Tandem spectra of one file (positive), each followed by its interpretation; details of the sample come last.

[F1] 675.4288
675.4285,100 (C34H60N4NaO8+ precursor)|603.3723,14 (C30H52N4NaO7+ (C4H8O lost))|490.2882,12 (C24H41N3NaO6+)|377.2042,11|222.1098,7 (C10H17NNaO3+)|476.2723,6 (C23H39N3NaO6+)|277.1519,5 (C13H22N2NaO3+)|449.2618,4|349.2092,4|150.0525,4 (C6H9NNaO2+)|89.0596,4|562.3457,3 (C28H49N3NaO7+)|604.3752,2|133.0858,2|491.2913,2|444.2836,2|236.1258,2 (C11H19NNaO3+)|548.3298,2 (C27H47N3NaO7+)|557.3672,1|378.2067,1|154.0836,1 (C6H13NNaO2+)|168.0993,1 (C7H15NNaO2+)
-> Ion C34H60N4NaO8+, likely [M+Na]+ of C34H60N4O8; structure open. Class: Peptidomimetics. Eluted at 7.9 min.
Possible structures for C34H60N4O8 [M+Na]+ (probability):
  CC(C)CC1NC(=O)C(C(C)C)NC(=O)C(C(C)C)OC(=O)C(CC(C)C)N(C)C(=O)C(C(C)C)NC(=O)C(CC(C)C)OC1=O 0.06
  Sporidesmolide II, CCC(C)C1N=C(O)C(C(C)C)OC(=O)C(CC(C)C)N(C)C(=O)C(C(C)C)N=C(O)C(C(C)C)OC(=O)C(CC(C)C)N=C1O 0.05
  CC(C)CC1C(=O)OC(C(C)C)C(=O)NC(C(C)C)C(=O)N(C)C(CC(C)C)C(=O)OC(C(C)C)C(=O)NC(C(C)C)C(=O)N1C (in silico) 0.04
  CCC(C)C1C(=O)OC(C(C)C)C(=O)NC(C(C)C)C(=O)N(C)C(CC(C)C)C(=O)OC(C(C)C)C(=O)NC(C(C)C)C(=O)N1C (in silico) 0.03
  not listed 0.82

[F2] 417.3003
149.0233,100 (C8H5O3+)|71.0856,45 (C5H11+)|69.0700,42 (C5H9+)|57.0702,31 (C4H9+)|417.2971,30 (C26H41O4+ precursor)|85.1012,22 (C6H13+)|83.0855,18 (C6H11+)|167.0338,8 (C8H7O4+)|95.0856,7 (C7H11+)|171.1380,7 (C10H19O2+)|125.1324,7 (C9H17+)|109.1012,6 (C8H13+)|81.0699,6 (C6H9+)|97.1012,5 (C7H13+)|150.0267,5|399.3280,4|190.0506,3|67.0543,3|89.0594,3
-> Best ion formula, uncertain: C26H41O4+. Eluted at 8.1 min.

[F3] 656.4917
255.2316,100 (C16H31O2+)|103.0753,17 (C5H11O2+)|59.0494,17 (C3H7O+)|256.2350,9|656.4973,7 (C33H70NO11+ precursor)|147.1014,6 (C7H15O3+)|89.0596,5 (C4H9O2+)|87.0440,4 (C4H7O2+)
-> Ion C33H70NO11+, likely [M+NH4]+ of C33H66O11; structure open. Eluted at 8.1 min.
Possible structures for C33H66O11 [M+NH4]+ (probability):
  CCCCCCCCCCCCCC(=O)OCCOCCOCCOCCOCCOCCOCCOCCOCCOC (in silico) 0.21
  not listed 0.79

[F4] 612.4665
255.2317,100 (C16H31O2+)|103.0753,13 (C5H11O2+)|59.0494,13 (C3H7O+)|256.2351,9|612.4703,7 (C31H66NO10+ precursor)|87.0440,7 (C4H7O2+)|89.0596,5 (C4H9O2+)|147.1015,4 (C7H15O3+)|71.0856,3|57.0702,3
-> Ion C31H66NO10+, likely [M+NH4]+ of C31H62O10; structure open. Class: Fatty Acyls. Eluted at 8.1 min.
Possible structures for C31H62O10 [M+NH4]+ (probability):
  CCCCCCCCCCCCCC(=O)OCCOCCOCCOCCOCCOCCOCCOCCOC (in silico) 0.20
  not listed 0.80

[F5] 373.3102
95.0855,100 (C7H11+)|163.1480,90 (C12H19+)|355.2994,76 (C25H39O+ (H2O lost))|81.0699,73 (C6H9+)|107.0855,65 (C8H11+)|121.1012,65 (C9H13+)|85.0647,61 (C5H9O+)|161.1323,59 (C12H17+)|373.3091,58 (C25H41O2+ precursor)|135.1167,55 (C10H15+)|109.1012,51 (C8H13+)|93.0699,47 (C7H9+)|147.1167,45 (C11H15+)|133.1011,45 (C10H13+)|175.1480,44 (C13H19+)|105.0699,44 (C8H9+)|149.1324,43 (C11H17+)|119.0855,43 (C9H11+)|189.1639,37 (C14H21+)|173.1325,36 (C13H17+)|159.1167,32 (C12H15+)|123.1168,28 (C9H15+)
-> The ion is C25H41O2+. Eluted at 8.3 min.

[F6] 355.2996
355.2999,100 (C25H39O+ precursor)|95.0855,32 (C7H11+)|81.0699,26 (C6H9+)|161.1324,25 (C12H17+)|308.8999,22|337.2884,22 (C25H37+ (H2O lost))|109.1012,20 (C8H13+)|121.1012,20 (C9H13+)|107.0855,19 (C8H11+)|229.1951,17|173.1325,15 (C13H17+)|135.1168,15 (C10H15+)|159.1169,15 (C12H15+)|175.1481,15 (C13H19+)|231.2107,14|147.1168,14 (C11H15+)|163.1481,14 (C12H19+)|93.0699,14 (C7H9+)|149.1325,13 (C11H17+)|119.0855,13 (C9H11+)|189.1637,13 (C14H21+)|85.0648,13
-> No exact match. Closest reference: 22R-hydroxycholesterol (LMST01010086), CC(C)CCC(O)C(C)C1CCC2C3CC=C4CC(O)CCC4(C)C3CCC12C ([M+H-H2O]+ 385.3465), shifted by -30.0470 (-C2H6). That gives C25H39O+. The link is tentative. Co-elutes with F5, which gives this ion as a fragment: possibly formed in the source. Eluted at 8.3 min.

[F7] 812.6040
227.2004,100 (C14H27O2+)|199.1692,99 (C12H23O2+)|171.1379,36 (C10H19O2+)|255.2317,33 (C16H31O2+)|59.0494,14 (C3H7O+)|228.2038,8|812.6139,8 (C42H86NO13+ precursor)|200.1726,7|101.0598,7 (C5H9O2+)|57.0701,6 (C4H9+)|89.0598,6 (C4H9O2+)|87.0440,5 (C4H7O2+)|117.0909,5 (C6H13O2+)|71.0856,5 (C5H11+)|85.1012,3|95.0855,3|57.0338,3|256.2355,3
-> Ion C42H86NO13+, likely [M+NH4]+ of C42H82O13; structure open. Eluted at 9.4 min.
Possible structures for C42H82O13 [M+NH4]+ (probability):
  CCCCCCCCCCCC(=O)OCCOCCOCCOCCOCCOCCOCCOCCOCCOCCOC(=O)CCCCCCCCC 0.32
  CCCCCCCCCCCCCC(=O)OCCOCCOCCOCCOCCOCCOCCOCCOCCOCCOC(=O)CCCCCCC (in silico) 0.09
  not listed 0.59

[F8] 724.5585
227.2005,100 (C14H27O2+)|199.1693,97 (C12H23O2+)|255.2318,85 (C16H31O2+)|171.1379,85 (C10H19O2+)|59.0494,43 (C3H7O+)|87.0441,17 (C4H7O2+)|57.0701,13 (C4H9+)|89.0597,12|115.0753,11 (C6H11O2+)|724.5643,10 (C38H78NO11+ precursor)|117.0909,10 (C6H13O2+)|71.0855,10 (C5H11+)|57.0338,10 (C3H5O+)|256.2354,9|101.0597,8 (C5H9O2+)|228.2038,7|200.1725,7|133.0859,7|172.1414,6|85.1011,6 (C6H13+)|73.0648,4 (C4H9O+)|97.0649,4 (C6H9O+)
-> Ion C38H78NO11+, likely [M+NH4]+ of C38H74O11; structure open. Class: Glycerolipids. Eluted at 9.5 min.
Possible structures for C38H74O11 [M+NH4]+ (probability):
  CCCCCCCCCCCC(=O)OCCOCCOCCOCCOCCOCCOCCOCCOC(=O)CCCCCCCCC 0.48
  CCCCCCCCCCCCCC(=O)OCCOCCOCCOCCOCCOCCOCCOCCOC(=O)CCCCCCC (in silico) 0.06
  not listed 0.46

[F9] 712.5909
59.0494,100 (C3H7O+)|71.0856,71 (C5H11+)|57.0702,58 (C4H9+)|85.1011,48 (C6H13+)|89.0596,43|117.0910,27 (C6H13O2+)|133.0858,17|87.0440,16 (C4H7O2+)|57.0338,12 (C3H5O+)|712.5895,11 (C38H82NO10+ precursor)|101.0599,10 (C5H9O2+)|83.0855,9 (C6H11+)|177.1122,8|115.0754,8 (C6H11O2+)|73.0649,7 (C4H9O+)|69.0700,6 (C5H9+)|103.0756,6 (C5H11O2+)|313.3091,6 (C20H41O2+)|99.0806,6 (C6H11O+)|97.1014,5 (C7H13+)|101.0962,5 (C6H13O+)|130.0865,3
-> Ion C38H82NO10+, likely [M+NH4]+ of C38H78O10; structure open. Class: Organooxygen compounds. Eluted at 9.7 min.
Possible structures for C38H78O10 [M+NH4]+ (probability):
  CCCCCCCCCCCCCCOCC(C)OCC(C)OCC(C)OCC(C)OCC(C)OCC(C)OCCOCCOCCO 0.15
  not listed 0.85

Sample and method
Source given for the study: built environment
Instrument: Q Exactive
Preparation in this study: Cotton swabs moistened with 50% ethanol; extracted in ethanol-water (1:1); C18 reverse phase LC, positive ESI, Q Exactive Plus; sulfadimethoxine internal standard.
Material: cloth surface swab
Method: C18 positive ESI Q Exactive Plus
Setting: research building
Surface location: floor_by_exit
Extract: 50% ethanol
Study: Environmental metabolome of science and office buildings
Tags: built environment
MassIVE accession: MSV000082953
